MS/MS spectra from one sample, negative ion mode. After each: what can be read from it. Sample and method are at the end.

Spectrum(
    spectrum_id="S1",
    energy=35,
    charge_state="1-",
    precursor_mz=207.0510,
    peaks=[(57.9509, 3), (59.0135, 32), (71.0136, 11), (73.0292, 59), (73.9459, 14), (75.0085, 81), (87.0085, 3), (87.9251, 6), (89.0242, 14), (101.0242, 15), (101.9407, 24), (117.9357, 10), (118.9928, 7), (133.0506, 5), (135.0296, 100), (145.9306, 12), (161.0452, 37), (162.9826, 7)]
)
Ion formula C7H11O7-; adduct and structure open. Retention time: 3.1 min.
Peak assignments: m/z 59.0135 C2H3O2-; m/z 71.0136 C3H3O2-; m/z 73.0292 C3H5O2-; m/z 75.0085 C2H3O3-; m/z 89.0242 C3H5O3-; m/z 101.0242 C4H5O3-; m/z 133.0506 C5H9O4- (C2H2O3 lost); m/z 135.0296 C4H7O5- (C3H4O2 lost); m/z 161.0452 C6H9O5- (CH2O2 lost)

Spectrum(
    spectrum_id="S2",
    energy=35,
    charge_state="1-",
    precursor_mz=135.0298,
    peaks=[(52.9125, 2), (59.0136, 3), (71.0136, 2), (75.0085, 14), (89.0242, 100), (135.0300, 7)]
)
Ion formula C4H7O5-; adduct and structure open. Retention time: 3.1 min.
Peak assignments: m/z 75.0085 C2H3O3- (C2H4O2 lost); m/z 89.0242 C3H5O3- (CH2O2 lost); m/z 135.0300 C4H7O5- precursor

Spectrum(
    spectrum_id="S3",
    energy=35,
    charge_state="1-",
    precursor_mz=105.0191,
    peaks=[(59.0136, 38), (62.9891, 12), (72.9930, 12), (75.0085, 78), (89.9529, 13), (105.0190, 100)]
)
Ion formula C3H5O4-; adduct and structure open. Class: Organooxygen compounds. Retention time: 3.1 min.
Peak assignments: m/z 59.0136 C2H3O2- (CH2O2 lost); m/z 72.9930 C2HO3- (CH4O lost); m/z 75.0085 C2H3O3- (CH2O lost); m/z 105.0190 C3H5O4- precursor

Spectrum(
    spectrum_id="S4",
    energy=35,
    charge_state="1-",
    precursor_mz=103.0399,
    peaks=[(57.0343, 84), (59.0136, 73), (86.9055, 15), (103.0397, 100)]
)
Ion formula C4H7O3-; adduct and structure open. Retention time: 3.1 min.
Peak assignments: m/z 57.0343 C3H5O- (CH2O2 lost); m/z 59.0136 C2H3O2- (C2H4O lost); m/z 103.0397 C4H7O3- precursor

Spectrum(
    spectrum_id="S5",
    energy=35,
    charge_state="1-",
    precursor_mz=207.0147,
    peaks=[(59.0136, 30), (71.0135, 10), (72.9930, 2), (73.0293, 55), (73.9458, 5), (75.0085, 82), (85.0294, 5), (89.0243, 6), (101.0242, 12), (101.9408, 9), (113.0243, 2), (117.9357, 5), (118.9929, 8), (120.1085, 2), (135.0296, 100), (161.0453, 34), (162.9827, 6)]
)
Likely formula C6H8O8 ([M-H]-, ion C6H7O8-). Retention time: 3.1 min.
Possible structures for C6H8O8 [M-H]- (probability): 3,4-dihydroxy-2-oxalooxybutanoic acid, O=C(O)C(=O)OC(C(=O)O)C(O)CO (0.37); 2,3-dihydroxy-4-oxalooxybutanoic acid, O=C(O)C(=O)OCC(O)C(O)C(=O)O (in silico) (0.07); 2,4-dihydroxy-3-oxalooxybutanoic acid, O=C(O)C(=O)OC(CO)C(O)C(=O)O (in silico) (0.03); not listed (0.53)
Peak assignments: m/z 59.0136 C2H3O2-; m/z 71.0135 C3H3O2-; m/z 73.0293 C3H5O2-; m/z 75.0085 C2H3O3-; m/z 85.0294 C4H5O2-; m/z 89.0243 C3H5O3-; m/z 101.0242 C4H5O3-; m/z 135.0296 C4H7O5- (C2O3 lost)

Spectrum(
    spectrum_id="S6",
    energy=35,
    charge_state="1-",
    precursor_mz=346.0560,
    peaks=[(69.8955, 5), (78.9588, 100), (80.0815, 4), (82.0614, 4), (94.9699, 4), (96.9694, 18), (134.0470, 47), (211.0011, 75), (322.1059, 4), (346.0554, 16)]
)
Ion formula C10H13N5O7P-; adduct and structure open. Class: Purine nucleotides. Retention time: 3.1 min.
Peak assignments: m/z 78.9588 O3P-; m/z 96.9694 H2O4P-; m/z 134.0470 C5H4N5-; m/z 211.0011 C5H8O7P-; m/z 346.0554 C10H13N5O7P- precursor

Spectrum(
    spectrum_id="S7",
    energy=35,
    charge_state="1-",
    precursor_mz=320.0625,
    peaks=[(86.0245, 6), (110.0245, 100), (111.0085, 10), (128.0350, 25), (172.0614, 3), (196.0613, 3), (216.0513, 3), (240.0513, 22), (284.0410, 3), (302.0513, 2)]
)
Likely formula C11H15NO10 ([M-H]-, ion C11H14NO10-). Class: Carboxylic acids and derivatives. Retention time: 3.1 min.
Possible structures for C11H15NO10 [M-H]- (probability): O=C(O)CCC(NC(=O)CC(O)(CC(=O)O)C(=O)O)C(=O)O (0.47); O=C(O)CCC(NC(=O)C(O)(CC(=O)O)CC(=O)O)C(=O)O (0.30); not listed (0.23)
Peak assignments: m/z 86.0245 C3H4NO2-; m/z 110.0245 C5H4NO2-; m/z 111.0085 C5H3O3-; m/z 128.0350 C5H6NO3-; m/z 240.0513 C10H10NO6- (CH4O4 lost)

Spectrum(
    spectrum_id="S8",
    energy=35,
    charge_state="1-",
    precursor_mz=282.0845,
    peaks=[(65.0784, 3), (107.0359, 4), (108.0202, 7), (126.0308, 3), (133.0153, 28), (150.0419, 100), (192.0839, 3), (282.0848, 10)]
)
C10H13N5O5, seen as [M-H]-. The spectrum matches Guanosine, N=c1nc(O)c2ncn(C3OC(CO)C(O)C3O)c2[nH]1 (MSI level 2). A positional isomer or stereoisomer could give the same spectrum. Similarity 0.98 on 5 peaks. Retention time: 3.1 min.
Peak assignments: m/z 107.0359 C4H3N4-; m/z 108.0202 C4H2N3O-; m/z 126.0308 C4H4N3O2-; m/z 150.0419 C5H4N5O- from *n1cnc2c(O)nc(=N)[nH]c21; m/z 282.0848 C10H12N5O5- precursor

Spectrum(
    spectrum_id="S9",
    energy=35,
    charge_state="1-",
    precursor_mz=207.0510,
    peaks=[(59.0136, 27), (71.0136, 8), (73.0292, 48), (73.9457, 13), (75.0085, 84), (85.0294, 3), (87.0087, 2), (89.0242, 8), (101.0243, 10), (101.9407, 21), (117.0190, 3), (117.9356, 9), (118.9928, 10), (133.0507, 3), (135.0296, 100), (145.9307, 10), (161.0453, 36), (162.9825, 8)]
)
Ion formula C7H11O7-; adduct and structure open. Retention time: 3.1 min.
Peak assignments: m/z 59.0136 C2H3O2-; m/z 71.0136 C3H3O2-; m/z 73.0292 C3H5O2-; m/z 75.0085 C2H3O3-; m/z 89.0242 C3H5O3-; m/z 101.0243 C4H5O3-; m/z 135.0296 C4H7O5- (C3H4O2 lost); m/z 161.0453 C6H9O5- (CH2O2 lost)

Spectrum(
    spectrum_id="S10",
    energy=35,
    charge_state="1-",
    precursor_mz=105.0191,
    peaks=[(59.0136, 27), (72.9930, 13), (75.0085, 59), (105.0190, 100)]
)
Ion formula C3H5O4-; adduct and structure open. Retention time: 3.2 min.
Peak assignments: m/z 59.0136 C2H3O2- (CH2O2 lost); m/z 72.9930 C2HO3- (CH4O lost); m/z 75.0085 C2H3O3- (CH2O lost); m/z 105.0190 C3H5O4- precursor

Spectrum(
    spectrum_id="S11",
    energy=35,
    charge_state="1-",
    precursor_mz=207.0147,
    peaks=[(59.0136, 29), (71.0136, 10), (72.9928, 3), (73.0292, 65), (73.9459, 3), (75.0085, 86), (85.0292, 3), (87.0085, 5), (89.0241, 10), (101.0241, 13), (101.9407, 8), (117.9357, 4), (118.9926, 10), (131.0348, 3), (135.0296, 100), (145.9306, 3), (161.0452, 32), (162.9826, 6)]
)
Likely formula C6H8O8 ([M-H]-, ion C6H7O8-). Retention time: 3.2 min.
Possible structures for C6H8O8 [M-H]- (probability): 3,4-dihydroxy-2-oxalooxybutanoic acid, O=C(O)C(=O)OC(C(=O)O)C(O)CO (0.37); 2,3-dihydroxy-4-oxalooxybutanoic acid, O=C(O)C(=O)OCC(O)C(O)C(=O)O (in silico) (0.07); 2,4-dihydroxy-3-oxalooxybutanoic acid, O=C(O)C(=O)OC(CO)C(O)C(=O)O (in silico) (0.03); not listed (0.53)
Peak assignments: m/z 59.0136 C2H3O2-; m/z 71.0136 C3H3O2-; m/z 73.0292 C3H5O2-; m/z 75.0085 C2H3O3-; m/z 87.0085 C3H3O3-; m/z 89.0241 C3H5O3-; m/z 101.0241 C4H5O3-; m/z 135.0296 C4H7O5- (C2O3 lost)

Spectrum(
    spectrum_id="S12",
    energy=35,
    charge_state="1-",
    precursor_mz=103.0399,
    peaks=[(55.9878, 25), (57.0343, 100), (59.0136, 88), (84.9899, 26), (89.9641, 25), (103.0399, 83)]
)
Ion formula C4H7O3-; adduct and structure open. Retention time: 3.2 min.
Peak assignments: m/z 57.0343 C3H5O- (CH2O2 lost); m/z 59.0136 C2H3O2- (C2H4O lost); m/z 103.0399 C4H7O3- precursor

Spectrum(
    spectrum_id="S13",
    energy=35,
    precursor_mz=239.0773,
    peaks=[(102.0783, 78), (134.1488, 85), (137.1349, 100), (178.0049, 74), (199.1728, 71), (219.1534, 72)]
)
Unassigned. Retention time: 3.2 min.

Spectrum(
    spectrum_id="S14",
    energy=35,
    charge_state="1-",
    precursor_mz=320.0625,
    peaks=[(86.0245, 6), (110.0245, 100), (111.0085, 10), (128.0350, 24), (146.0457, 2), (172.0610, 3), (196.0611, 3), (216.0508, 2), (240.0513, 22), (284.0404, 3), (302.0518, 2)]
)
Likely formula C11H15NO10 ([M-H]-, ion C11H14NO10-). Class: Carboxylic acids and derivatives. Retention time: 3.2 min.
Possible structures for C11H15NO10 [M-H]- (probability): O=C(O)CCC(NC(=O)CC(O)(CC(=O)O)C(=O)O)C(=O)O (0.47); O=C(O)CCC(NC(=O)C(O)(CC(=O)O)CC(=O)O)C(=O)O (0.30); not listed (0.23)
Peak assignments: m/z 86.0245 C3H4NO2-; m/z 110.0245 C5H4NO2-; m/z 111.0085 C5H3O3-; m/z 128.0350 C5H6NO3-; m/z 240.0513 C10H10NO6- (CH4O4 lost)

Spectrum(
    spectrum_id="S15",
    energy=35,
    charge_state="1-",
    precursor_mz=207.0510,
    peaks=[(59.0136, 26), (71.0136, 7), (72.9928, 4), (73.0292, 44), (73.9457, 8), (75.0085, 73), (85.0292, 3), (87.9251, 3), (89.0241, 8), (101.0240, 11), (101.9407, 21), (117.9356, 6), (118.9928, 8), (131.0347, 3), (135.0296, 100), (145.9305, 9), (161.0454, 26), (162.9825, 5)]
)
Ion formula C7H11O7-; adduct and structure open. Retention time: 3.2 min.
Peak assignments: m/z 59.0136 C2H3O2-; m/z 71.0136 C3H3O2-; m/z 73.0292 C3H5O2-; m/z 75.0085 C2H3O3-; m/z 89.0241 C3H5O3-; m/z 101.0240 C4H5O3-; m/z 135.0296 C4H7O5- (C3H4O2 lost); m/z 161.0454 C6H9O5- (CH2O2 lost)

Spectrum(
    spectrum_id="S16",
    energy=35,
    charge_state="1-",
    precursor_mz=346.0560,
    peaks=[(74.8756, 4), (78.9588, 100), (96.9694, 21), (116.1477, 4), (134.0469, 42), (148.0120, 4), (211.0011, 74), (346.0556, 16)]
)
Ion formula C10H13N5O7P-; adduct and structure open. Retention time: 3.2 min.
Peak assignments: m/z 78.9588 O3P-; m/z 96.9694 H2O4P-; m/z 134.0469 C5H4N5-; m/z 211.0011 C5H8O7P-; m/z 346.0556 C10H13N5O7P- precursor

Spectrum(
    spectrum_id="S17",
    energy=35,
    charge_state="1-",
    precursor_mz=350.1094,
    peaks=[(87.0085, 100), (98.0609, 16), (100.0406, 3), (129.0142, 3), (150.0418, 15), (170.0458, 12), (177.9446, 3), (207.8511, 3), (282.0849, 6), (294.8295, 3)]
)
Likely formula C13H21NO10 ([M-H]-, ion C13H20NO10-). Class: Organooxygen compounds. Retention time: 3.3 min.
Possible structures for C13H21NO10 [M-H]- (probability): N-Acetyl-9-O-acetylneuraminic acid, CC(=O)NC1C(O)CC(O)(C(=O)O)OC1C(O)C(O)COC(C)=O (0.47); 7-O-Acetyl-N-acetylneuraminic acid, CC(=O)NC1C(O)CC(O)(C(=O)O)OC1C(OC(C)=O)C(O)CO (0.10); CC(=O)NC(C(O)CC(=O)C(=O)O)C(O)C(O)C(O)COC(C)=O (0.05); CC(=O)NC1C(O)CC(O)(C(=O)O)OC1C(O)C(CO)OC(C)=O (0.04); CC(=O)NC1C(OC(C)=O)CC(O)(C(=O)O)OC1C(O)C(O)CO (0.03); not listed (0.31)
Peak assignments: m/z 87.0085 C3H3O3-; m/z 98.0609 C5H8NO-; m/z 170.0458 C7H8NO4-

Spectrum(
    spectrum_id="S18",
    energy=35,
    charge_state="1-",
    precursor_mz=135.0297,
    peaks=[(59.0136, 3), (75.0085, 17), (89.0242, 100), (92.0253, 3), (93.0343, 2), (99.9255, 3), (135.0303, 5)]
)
Ion formula C4H7O5-; adduct and structure open. Retention time: 3.3 min.
Peak assignments: m/z 75.0085 C2H3O3- (C2H4O2 lost); m/z 89.0242 C3H5O3- (CH2O2 lost); m/z 135.0303 C4H7O5- precursor

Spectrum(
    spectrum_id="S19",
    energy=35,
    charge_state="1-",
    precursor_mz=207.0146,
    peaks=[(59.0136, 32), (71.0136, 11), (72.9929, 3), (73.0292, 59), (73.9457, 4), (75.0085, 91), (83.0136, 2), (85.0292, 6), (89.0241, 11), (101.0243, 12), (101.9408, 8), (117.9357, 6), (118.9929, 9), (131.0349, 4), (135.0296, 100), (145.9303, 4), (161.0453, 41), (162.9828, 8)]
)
Likely formula C6H8O8 ([M-H]-, ion C6H7O8-). Retention time: 3.3 min.
Possible structures for C6H8O8 [M-H]- (probability): 3,4-dihydroxy-2-oxalooxybutanoic acid, O=C(O)C(=O)OC(C(=O)O)C(O)CO (0.37); 2,3-dihydroxy-4-oxalooxybutanoic acid, O=C(O)C(=O)OCC(O)C(O)C(=O)O (in silico) (0.07); 2,4-dihydroxy-3-oxalooxybutanoic acid, O=C(O)C(=O)OC(CO)C(O)C(=O)O (in silico) (0.03); not listed (0.53)
Peak assignments: m/z 59.0136 C2H3O2-; m/z 71.0136 C3H3O2-; m/z 73.0292 C3H5O2-; m/z 75.0085 C2H3O3-; m/z 85.0292 C4H5O2-; m/z 89.0241 C3H5O3-; m/z 101.0243 C4H5O3-; m/z 135.0296 C4H7O5- (C2O3 lost)

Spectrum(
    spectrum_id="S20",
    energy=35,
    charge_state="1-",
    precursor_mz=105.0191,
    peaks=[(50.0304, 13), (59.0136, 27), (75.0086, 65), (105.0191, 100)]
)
Ion formula C3H5O4-; adduct and structure open. Retention time: 3.3 min.
Peak assignments: m/z 59.0136 C2H3O2- (CH2O2 lost); m/z 75.0086 C2H3O3- (CH2O lost); m/z 105.0191 C3H5O4- precursor

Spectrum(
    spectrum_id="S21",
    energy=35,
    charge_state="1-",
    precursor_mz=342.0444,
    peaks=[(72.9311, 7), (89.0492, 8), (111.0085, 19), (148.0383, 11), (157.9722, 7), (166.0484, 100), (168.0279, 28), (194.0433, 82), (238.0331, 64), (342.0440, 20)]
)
Likely formula C11H15NO10 ([M+Na-2H]-, ion C11H13NNaO10-). Class: Carboxylic acids and derivatives. Another ion of the same compound would help confirm this. Retention time: 3.3 min.
Peak assignments: m/z 111.0085 C5H3O3-; m/z 148.0383 C6H7NNaO2-; m/z 157.9722 C4NO6-; m/z 166.0484 C6H9NNaO3-; m/z 168.0279 C5H7NNaO4-; m/z 194.0433 C7H9NNaO4-; m/z 238.0331 C8H9NNaO6-; m/z 342.0440 C11H13NNaO10- precursor

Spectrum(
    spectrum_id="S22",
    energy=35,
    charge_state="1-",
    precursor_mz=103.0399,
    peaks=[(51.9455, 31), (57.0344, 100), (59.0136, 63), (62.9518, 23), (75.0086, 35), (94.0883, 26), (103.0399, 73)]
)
Ion formula C4H7O3-; adduct and structure open. Retention time: 3.3 min.
Peak assignments: m/z 57.0344 C3H5O- (CH2O2 lost); m/z 59.0136 C2H3O2- (C2H4O lost); m/z 75.0086 C2H3O3- (C2H4 lost); m/z 103.0399 C4H7O3- precursor

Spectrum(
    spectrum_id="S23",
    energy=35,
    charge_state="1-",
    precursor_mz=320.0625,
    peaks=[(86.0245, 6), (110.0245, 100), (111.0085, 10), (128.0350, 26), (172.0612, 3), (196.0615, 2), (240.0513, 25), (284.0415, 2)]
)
Likely formula C11H15NO10 ([M-H]-, ion C11H14NO10-). Class: Carboxylic acids and derivatives. Retention time: 3.3 min.
Possible structures for C11H15NO10 [M-H]- (probability): O=C(O)CCC(NC(=O)CC(O)(CC(=O)O)C(=O)O)C(=O)O (0.47); O=C(O)CCC(NC(=O)C(O)(CC(=O)O)CC(=O)O)C(=O)O (0.30); not listed (0.23)
Peak assignments: m/z 86.0245 C3H4NO2-; m/z 110.0245 C5H4NO2-; m/z 111.0085 C5H3O3-; m/z 128.0350 C5H6NO3-; m/z 240.0513 C10H10NO6- (CH4O4 lost)

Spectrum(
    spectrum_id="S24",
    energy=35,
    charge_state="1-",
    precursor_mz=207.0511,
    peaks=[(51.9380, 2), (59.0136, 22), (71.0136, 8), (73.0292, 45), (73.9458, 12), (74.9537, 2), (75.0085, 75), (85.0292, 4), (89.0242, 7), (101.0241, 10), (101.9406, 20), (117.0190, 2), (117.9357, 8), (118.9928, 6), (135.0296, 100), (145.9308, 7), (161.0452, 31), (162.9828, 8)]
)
Ion formula C7H11O7-; adduct and structure open. Retention time: 3.3 min.
Peak assignments: m/z 59.0136 C2H3O2-; m/z 71.0136 C3H3O2-; m/z 73.0292 C3H5O2-; m/z 75.0085 C2H3O3-; m/z 85.0292 C4H5O2-; m/z 89.0242 C3H5O3-; m/z 101.0241 C4H5O3-; m/z 135.0296 C4H7O5- (C3H4O2 lost); m/z 161.0452 C6H9O5- (CH2O2 lost)

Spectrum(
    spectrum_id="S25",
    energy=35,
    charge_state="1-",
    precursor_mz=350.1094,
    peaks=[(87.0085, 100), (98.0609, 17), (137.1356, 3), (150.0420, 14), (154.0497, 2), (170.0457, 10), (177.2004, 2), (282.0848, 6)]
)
Likely formula C13H21NO10 ([M-H]-, ion C13H20NO10-). Class: Organooxygen compounds. Retention time: 3.4 min.
Possible structures for C13H21NO10 [M-H]- (probability): N-Acetyl-9-O-acetylneuraminic acid, CC(=O)NC1C(O)CC(O)(C(=O)O)OC1C(O)C(O)COC(C)=O (0.47); 7-O-Acetyl-N-acetylneuraminic acid, CC(=O)NC1C(O)CC(O)(C(=O)O)OC1C(OC(C)=O)C(O)CO (0.10); CC(=O)NC(C(O)CC(=O)C(=O)O)C(O)C(O)C(O)COC(C)=O (0.05); CC(=O)NC1C(O)CC(O)(C(=O)O)OC1C(O)C(CO)OC(C)=O (0.04); CC(=O)NC1C(OC(C)=O)CC(O)(C(=O)O)OC1C(O)C(O)CO (0.03); not listed (0.31)
Peak assignments: m/z 87.0085 C3H3O3-; m/z 98.0609 C5H8NO-; m/z 170.0457 C7H8NO4-

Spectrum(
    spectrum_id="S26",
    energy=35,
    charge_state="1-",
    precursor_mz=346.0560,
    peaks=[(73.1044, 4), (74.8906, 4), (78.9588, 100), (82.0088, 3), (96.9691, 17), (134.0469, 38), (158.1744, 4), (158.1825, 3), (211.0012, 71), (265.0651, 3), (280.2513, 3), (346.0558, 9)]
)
Ion formula C10H13N5O7P-; adduct and structure open. Class: Purine nucleotides. Retention time: 3.4 min.
Peak assignments: m/z 78.9588 O3P-; m/z 96.9691 H2O4P-; m/z 134.0469 C5H4N5-; m/z 211.0012 C5H8O7P-; m/z 346.0558 C10H13N5O7P- precursor

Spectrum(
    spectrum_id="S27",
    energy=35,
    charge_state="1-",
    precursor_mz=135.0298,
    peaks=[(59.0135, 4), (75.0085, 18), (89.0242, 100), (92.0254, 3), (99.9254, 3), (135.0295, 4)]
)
Ion formula C4H7O5-; adduct and structure open. Retention time: 3.4 min.
Peak assignments: m/z 59.0135 C2H3O2- (C2H4O3 lost); m/z 75.0085 C2H3O3- (C2H4O2 lost); m/z 89.0242 C3H5O3- (CH2O2 lost); m/z 135.0295 C4H7O5- precursor

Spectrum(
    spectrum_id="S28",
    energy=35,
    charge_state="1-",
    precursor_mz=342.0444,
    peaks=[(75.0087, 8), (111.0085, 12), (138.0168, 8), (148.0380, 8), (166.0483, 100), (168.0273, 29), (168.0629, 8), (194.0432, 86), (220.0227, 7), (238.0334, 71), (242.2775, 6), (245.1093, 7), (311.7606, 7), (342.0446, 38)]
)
Likely formula C11H15NO10 ([M+Na-2H]-, ion C11H13NNaO10-). Class: Carboxylic acids and derivatives. Another ion of the same compound would help confirm this. Retention time: 3.4 min.
Peak assignments: m/z 75.0087 C2H3O3-; m/z 111.0085 C5H3O3-; m/z 138.0168 C4H5NNaO3-; m/z 148.0380 C6H7NNaO2-; m/z 166.0483 C6H9NNaO3-; m/z 168.0273 C5H7NNaO4-; m/z 194.0432 C7H9NNaO4-; m/z 220.0227 C8H7NNaO5-; m/z 238.0334 C8H9NNaO6-; m/z 342.0446 C11H13NNaO10- precursor

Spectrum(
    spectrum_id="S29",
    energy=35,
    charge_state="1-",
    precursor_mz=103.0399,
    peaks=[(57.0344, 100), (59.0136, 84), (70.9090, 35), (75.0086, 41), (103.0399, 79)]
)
Ion formula C4H7O3-; adduct and structure open. Retention time: 3.4 min.
Peak assignments: m/z 57.0344 C3H5O- (CH2O2 lost); m/z 59.0136 C2H3O2- (C2H4O lost); m/z 75.0086 C2H3O3- (C2H4 lost); m/z 103.0399 C4H7O3- precursor

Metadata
Sample origin: Homo sapiens
Mass spectrometer: Thermo Fusion Tribrid Orbitrap
Clinical group: ulcerative colitis
Treatment: before FMT-AID
Material: colon biopsy
Sample metadata: sample source: Biopsy; factor: Pre-FMT; chromatography: Reversed phase; ACQUITY UPLC CSH C18 (100 x 1 mm, 1.7 um)
Study: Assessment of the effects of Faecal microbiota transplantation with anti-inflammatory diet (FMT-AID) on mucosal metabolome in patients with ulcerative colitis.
